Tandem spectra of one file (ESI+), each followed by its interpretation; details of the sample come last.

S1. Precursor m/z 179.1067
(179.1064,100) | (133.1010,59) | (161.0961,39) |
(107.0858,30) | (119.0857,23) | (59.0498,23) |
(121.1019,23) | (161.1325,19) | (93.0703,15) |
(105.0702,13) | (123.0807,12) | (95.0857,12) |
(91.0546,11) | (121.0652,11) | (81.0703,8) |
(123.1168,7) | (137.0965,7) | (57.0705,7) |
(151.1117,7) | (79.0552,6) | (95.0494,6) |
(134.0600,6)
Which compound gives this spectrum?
The ion is C11H15O2+. Estimated probability 1.00. RT = 5.2 min.
Annotated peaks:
57.0705 = C4H9+ loss of C7H6O2
59.0498 = C3H7O+ loss of C8H8O
79.0552 = C6H7+ loss of C5H8O2
81.0703 = C6H9+ loss of C5H6O2
91.0546 = C7H7+ loss of C4H8O2
93.0703 = C7H9+ loss of C4H6O2
95.0494 = C6H7O+ loss of C5H8O
95.0857 = C7H11+ loss of C4H4O2
105.0702 = C8H9+ loss of C3H6O2
107.0858 = C8H11+ loss of C3H4O2
119.0857 = C9H11+ loss of C2H4O2
121.0652 = C8H9O+ loss of C3H6O
121.1019 = C9H13+ loss of C2H2O2
123.0807 = C8H11O+ loss of C3H4O
123.1168 = C9H15+ loss of C2O2
133.1010 = C10H13+ loss of CH2O2
137.0965 = C9H13O+ loss of C2H2O
151.1117 = C10H15O+ loss of CO
161.0961 = C11H13O+ loss of H2O
179.1064 = precursor

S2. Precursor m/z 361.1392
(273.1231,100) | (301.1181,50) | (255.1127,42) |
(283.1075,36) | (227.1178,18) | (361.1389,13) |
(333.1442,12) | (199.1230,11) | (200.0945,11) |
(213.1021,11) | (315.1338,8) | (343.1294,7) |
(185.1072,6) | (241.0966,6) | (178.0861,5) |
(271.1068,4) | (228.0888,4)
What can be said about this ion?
Likely formula C18H20N2O6 ([M+H]+, ion C18H21N2O6+). Estimated probability 0.97. RT = 5.3 min.
Candidates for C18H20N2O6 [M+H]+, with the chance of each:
9% CC1=C(CCC(=O)O)C(=Cc2[nH]c(C=O)c(C)c2CCC(=O)O)NC1=O (in silico)
3% Cc1c(-c2[nH]c(C=O)c(CCC(=O)O)c2C)[nH]c(C=O)c1CCC(=O)O (in silico)
3% Cc1c(C=O)[nH]c(-c2[nH]c(C=O)c(C)c2CCC(=O)O)c1CCC(=O)O (in silico)
85% something else
Annotated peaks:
178.0861 = C10H12NO2+ loss of C8H9NO4
185.1072 = C12H13N2+ loss of C6H8O6
199.1230 = C13H15N2+ loss of C5H6O6
200.0945 = C12H12N2O+•
213.1021 = C13H13N2O+ loss of C5H8O5
227.1178 = C14H15N2O+ loss of C4H6O5
241.0966 = C14H13N2O2+ loss of C4H8O4
255.1127 = C15H15N2O2+ loss of C3H6O4
273.1231 = C15H17N2O3+ loss of C3H4O3
283.1075 = C16H15N2O3+ loss of C2H6O3
301.1181 = C16H17N2O4+ loss of C2H4O2
315.1338 = C17H19N2O4+ loss of CH2O2
333.1442 = C17H21N2O5+ loss of CO
343.1294 = C18H19N2O5+ loss of H2O
361.1389 = precursor

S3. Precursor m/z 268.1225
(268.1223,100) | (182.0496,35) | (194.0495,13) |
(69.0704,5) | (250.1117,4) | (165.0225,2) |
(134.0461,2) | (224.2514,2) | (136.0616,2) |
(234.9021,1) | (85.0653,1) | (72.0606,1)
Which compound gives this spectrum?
Likely formula C11H17N5OS ([M+H]+, ion C11H18N5OS+). Estimated probability 0.98. RT = 5.3 min.
Annotated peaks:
69.0704 = C5H9+ loss of C6H9N5OS
134.0461 = C5H4N5+ loss of C6H14OS
136.0616 = C5H6N5+ loss of C6H12OS
165.0225 = C6H5N4S+ loss of C5H13NO
182.0496 = C6H8N5S+ loss of C5H10O
194.0495 = C7H8N5S+ loss of C4H10O
250.1117 = C11H16N5S+ loss of H2O
268.1223 = precursor

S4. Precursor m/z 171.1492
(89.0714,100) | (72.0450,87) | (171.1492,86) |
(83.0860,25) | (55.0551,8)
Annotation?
Likely formula C9H18N2O ([M+H]+, ion C9H19N2O+). Estimated probability 0.91. RT = 5.3 min.
Candidates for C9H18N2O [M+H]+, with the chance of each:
28% 3-Cyclohexyl-1,1-dimethylurea, CN(C)C(=O)NC1CCCCC1
72% something else
Annotated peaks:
55.0551 = C4H7+ loss of C5H12N2O
72.0450 = C3H6NO+ loss of C6H13N
83.0860 = C6H11+ loss of C3H8N2O
89.0714 = C3H9N2O+ loss of C6H10
171.1492 = precursor

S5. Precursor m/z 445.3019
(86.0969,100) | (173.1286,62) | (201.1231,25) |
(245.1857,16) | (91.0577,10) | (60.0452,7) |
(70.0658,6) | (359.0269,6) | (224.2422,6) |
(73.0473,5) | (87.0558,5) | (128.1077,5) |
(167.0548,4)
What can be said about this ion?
Likely formula C21H40N4O6 ([M+H]+, ion C21H41N4O6+). Estimated probability 0.97. RT = 5.3 min.
Annotated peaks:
60.0452 = C2H6NO+
70.0658 = C4H8N+
86.0969 = C5H12N+
87.0558 = C3H7N2O+
128.1077 = C7H14NO+
167.0548 = C5H11O6+
173.1286 = C8H17N2O2+
201.1231 = C9H17N2O3+
245.1857 = C12H25N2O3+

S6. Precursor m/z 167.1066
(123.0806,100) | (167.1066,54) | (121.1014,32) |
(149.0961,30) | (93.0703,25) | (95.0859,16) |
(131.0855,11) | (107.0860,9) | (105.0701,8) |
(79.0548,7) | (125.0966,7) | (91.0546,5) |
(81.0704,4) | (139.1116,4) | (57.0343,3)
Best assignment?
The ion is C10H15O2+. Estimated probability 0.99. RT = 5.3 min.
Annotated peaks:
79.0548 = C6H7+ loss of C4H8O2
81.0704 = C6H9+ loss of C4H6O2
91.0546 = C7H7+ loss of C3H8O2
93.0703 = C7H9+ loss of C3H6O2
95.0859 = C7H11+ loss of C3H4O2
105.0701 = C8H9+ loss of C2H6O2
107.0860 = C8H11+ loss of C2H4O2
121.1014 = C9H13+ loss of CH2O2
123.0806 = C8H11O+ loss of C2H4O
125.0966 = C8H13O+ loss of C2H2O
131.0855 = C10H11+ loss of 2 H2O
149.0961 = C10H13O+ loss of H2O
167.1066 = precursor

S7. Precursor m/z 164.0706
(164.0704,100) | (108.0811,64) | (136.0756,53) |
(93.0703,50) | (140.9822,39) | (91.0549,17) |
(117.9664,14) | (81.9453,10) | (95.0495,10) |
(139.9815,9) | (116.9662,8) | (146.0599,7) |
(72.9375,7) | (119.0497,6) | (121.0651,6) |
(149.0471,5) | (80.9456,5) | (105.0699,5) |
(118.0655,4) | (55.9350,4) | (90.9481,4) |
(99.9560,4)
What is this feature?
The ion is C9H10NO2+. Estimated probability 1.00. RT = 5.3 min.
Annotated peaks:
91.0549 = C7H7+ loss of C2H3NO2
93.0703 = C7H9+ loss of C2HNO2
95.0495 = C6H7O+ loss of C3H3NO
105.0699 = C8H9+ loss of CHNO2
108.0811 = C7H10N+ loss of C2O2
118.0655 = C8H8N+ loss of CH2O2
119.0497 = C8H7O+ loss of CH3NO
121.0651 = C8H9O+ loss of HNCO
136.0756 = C8H10NO+ loss of CO
146.0599 = C9H8NO+ loss of H2O
164.0704 = precursor

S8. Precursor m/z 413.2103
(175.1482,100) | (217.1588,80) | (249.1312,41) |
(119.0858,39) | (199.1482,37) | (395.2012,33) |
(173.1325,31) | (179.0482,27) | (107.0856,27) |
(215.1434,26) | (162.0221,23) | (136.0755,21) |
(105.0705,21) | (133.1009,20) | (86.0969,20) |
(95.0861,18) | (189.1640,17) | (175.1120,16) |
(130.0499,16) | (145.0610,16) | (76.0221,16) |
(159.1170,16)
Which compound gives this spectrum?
Ion formula probably C20H33N2O5S+. Estimated probability 0.53. RT = 5.4 min.
Candidates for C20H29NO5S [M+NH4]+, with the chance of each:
16% latrunculin B, CC1=CC(=O)OC2CC(CCC(C)C=CCC1)OC(O)(C1CSC(=O)N1)C2
84% something else
Annotated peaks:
76.0221 = C2H6NS+
86.0969 = C5H12N+
95.0861 = C7H11+
105.0705 = C8H9+
107.0856 = C8H11+
119.0858 = C9H11+
130.0499 = C5H8NO3+
133.1009 = C10H13+
136.0755 = C8H10NO+
145.0610 = C5H9N2O3+
159.1170 = C12H15+
162.0221 = C5H8NO3S+
173.1325 = C13H17+
175.1120 = C12H15O+
175.1482 = C13H19+
179.0482 = C5H11N2O3S+
189.1640 = C14H21+
199.1482 = C15H19+
215.1434 = C15H19O+ loss of C5H14N2O4S
217.1588 = C15H21O+ loss of C5H12N2O4S
249.1312 = C15H21OS+ loss of C5H12N2O4
395.2012 = C20H31N2O4S+ loss of H2O

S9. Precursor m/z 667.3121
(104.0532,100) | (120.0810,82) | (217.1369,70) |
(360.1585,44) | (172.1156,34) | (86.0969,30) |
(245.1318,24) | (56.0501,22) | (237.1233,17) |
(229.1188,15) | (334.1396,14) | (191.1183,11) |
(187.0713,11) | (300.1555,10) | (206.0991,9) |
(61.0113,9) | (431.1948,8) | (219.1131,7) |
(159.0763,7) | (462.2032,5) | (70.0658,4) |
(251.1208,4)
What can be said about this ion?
Likely formula C30H46N6O9S ([M+H]+, ion C30H47N6O9S+). Estimated probability 1.00. RT = 5.4 min.
Annotated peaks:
56.0501 = C3H6N+
61.0113 = C2H5S+
70.0658 = C4H8N+
86.0969 = C5H12N+
104.0532 = C4H10NS+
120.0810 = C8H10N+
159.0763 = C6H11N2O3+
172.1156 = C9H18NS+
187.0713 = C7H11N2O4+
191.1183 = C11H15N2O+
217.1369 = C10H21N2OS+
219.1131 = C12H15N2O2+
229.1188 = C10H17N2O4+
237.1233 = C12H17N2O3+
245.1318 = C11H21N2O2S+
300.1555 = C13H22N3O5+
462.2032 = C18H32N5O7S+

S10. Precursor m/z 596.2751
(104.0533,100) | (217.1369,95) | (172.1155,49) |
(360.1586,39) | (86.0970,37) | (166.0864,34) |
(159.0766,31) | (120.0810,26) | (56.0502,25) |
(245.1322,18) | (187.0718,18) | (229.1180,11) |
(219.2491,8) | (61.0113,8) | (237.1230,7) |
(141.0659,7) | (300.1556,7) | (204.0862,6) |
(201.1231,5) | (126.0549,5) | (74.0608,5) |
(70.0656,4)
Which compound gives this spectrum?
Likely formula C27H41N5O8S ([M+H]+, ion C27H42N5O8S+). Estimated probability 0.99. RT = 5.4 min.
Candidates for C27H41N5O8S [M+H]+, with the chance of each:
19% CSCCC(N)C(=O)NC(CC(C)C)C(=O)NC(CC(=O)O)C(=O)NC(C)C(=O)NC(Cc1ccccc1)C(=O)O (in silico)
81% something else
Annotated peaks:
56.0502 = C3H6N+
61.0113 = C2H5S+
70.0656 = C4H8N+
74.0608 = C3H8NO+
86.0970 = C5H12N+
104.0533 = C4H10NS+
120.0810 = C8H10N+
126.0549 = C6H8NO2+
141.0659 = C6H9N2O2+
159.0766 = C6H11N2O3+
166.0864 = C9H12NO2+
172.1155 = C9H18NS+
187.0718 = C7H11N2O4+
201.1231 = C9H17N2O3+
204.0862 = C8H14NO5+
217.1369 = C10H21N2OS+
229.1180 = C10H17N2O4+
237.1230 = C12H17N2O3+
300.1556 = C13H22N3O5+
360.1586 = C15H26N3O5S+

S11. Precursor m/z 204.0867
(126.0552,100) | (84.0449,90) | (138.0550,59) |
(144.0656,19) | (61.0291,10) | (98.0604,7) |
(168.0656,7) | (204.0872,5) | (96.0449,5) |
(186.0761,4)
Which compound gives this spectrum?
The ion is C8H14NO5+. Estimated probability 1.00. RT = 5.5 min.
Annotated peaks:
61.0291 = C2H5O2+ loss of C6H9NO3
84.0449 = C4H6NO+ loss of C4H8O4
96.0449 = C5H6NO+ loss of C3H8O4
98.0604 = C5H8NO+ loss of C3H6O4
126.0552 = C6H8NO2+ loss of C2H6O3
138.0550 = C7H8NO2+ loss of CH6O3
144.0656 = C6H10NO3+ loss of C2H4O2
168.0656 = C8H10NO3+ loss of 2 H2O
204.0872 = precursor

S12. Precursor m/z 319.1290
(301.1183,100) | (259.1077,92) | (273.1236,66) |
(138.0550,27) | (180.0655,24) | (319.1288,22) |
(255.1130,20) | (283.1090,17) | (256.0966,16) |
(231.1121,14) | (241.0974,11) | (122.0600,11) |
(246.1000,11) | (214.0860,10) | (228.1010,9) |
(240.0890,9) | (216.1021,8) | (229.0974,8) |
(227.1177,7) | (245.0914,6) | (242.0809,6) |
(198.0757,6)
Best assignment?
Likely formula C16H18N2O5 ([M+H]+, ion C16H19N2O5+). Estimated probability 0.90. RT = 5.6 min.
Annotated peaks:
122.0600 = C7H8NO+ loss of C9H11NO4
138.0550 = C7H8NO2+ loss of C9H11NO3
180.0655 = C9H10NO3+ loss of C7H9NO2
198.0757 = C9H12NO4+ loss of C7H7NO
214.0860 = C13H12NO2+ loss of C3H7NO3
216.1021 = C13H14NO2+ loss of C3H5NO3
227.1177 = C14H15N2O+ loss of C2H4O4
229.0974 = C13H13N2O2+ loss of C3H6O3
241.0974 = C14H13N2O2+ loss of C2H6O3
242.0809 = C14H12NO3+ loss of C2H7NO2
246.1000 = C13H14N2O3+•
255.1130 = C15H15N2O2+ loss of CH2O2 + H2O
256.0966 = C15H14NO3+ loss of CH5NO2
259.1077 = C14H15N2O3+ loss of C2H4O2
273.1236 = C15H17N2O3+ loss of CH2O2
283.1090 = C16H15N2O3+ loss of 2 H2O
301.1183 = C16H17N2O4+ loss of H2O
319.1288 = precursor

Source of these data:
Organism: Calothrix sp. PCC 6303
MS platform: Q Exactive HF
Material: culture supernatant
Setting: shaking flask culture
Extract: solid phase extraction
Title: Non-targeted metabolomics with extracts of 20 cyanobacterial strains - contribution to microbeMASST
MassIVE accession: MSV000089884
